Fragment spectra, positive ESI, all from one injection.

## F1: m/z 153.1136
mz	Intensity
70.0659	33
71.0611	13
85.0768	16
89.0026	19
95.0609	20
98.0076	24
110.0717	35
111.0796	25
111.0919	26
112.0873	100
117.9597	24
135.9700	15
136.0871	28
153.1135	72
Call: The ion is C7H13N4+. (p = 1.00). It comes off at 6.9 min.
Fragment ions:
  70.0659 = C4H8N+
  71.0611 = C3H7N2+
  85.0768 = C4H9N2+
  95.0609 = C5H7N2+
  110.0717 = C5H8N3+
  111.0919 = C6H11N2+
  112.0873 = C5H10N3+
  136.0871 = C7H10N3+
  153.1135 = C7H13N4+ precursor

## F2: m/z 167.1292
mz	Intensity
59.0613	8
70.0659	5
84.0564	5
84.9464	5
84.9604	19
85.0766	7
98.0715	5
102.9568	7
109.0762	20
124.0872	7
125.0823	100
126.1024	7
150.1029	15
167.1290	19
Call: The ion is C8H15N4+. (p = 0.99). It comes off at 6.9 min.
Fragment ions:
  59.0613 = C2H7N2+
  70.0659 = C4H8N+
  84.0564 = C3H6N3+
  85.0766 = C4H9N2+
  98.0715 = C4H8N3+
  109.0762 = C6H9N2+
  124.0872 = C6H10N3+
  125.0823 = C5H9N4+
  126.1024 = C6H12N3+
  150.1029 = C8H12N3+
  167.1290 = C8H15N4+ precursor

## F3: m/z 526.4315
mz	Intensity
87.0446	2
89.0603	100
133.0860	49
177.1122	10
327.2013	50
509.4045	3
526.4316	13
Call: C27H60NO8+; most likely C27H56O8 as [M+NH4]+. No structure assigned. Likely class: Organooxygen compounds. (p = 0.99). It comes off at 6.9 min.
Fragment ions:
  327.2013 = C14H31O8+
  526.4316 = C27H60NO8+ precursor
Candidates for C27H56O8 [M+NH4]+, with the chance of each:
  CCCCCCCCCCCCCOCCOCCOCCOCCOCCOCCOCCO 0.19
  CCCCCCCCCCCC(C)OCCOCCOCCOCCOCCOCCOCCO (in silico) 0.10
  not listed 0.71

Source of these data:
MS platform: Orbitrap
Run details: run type: pooled QC
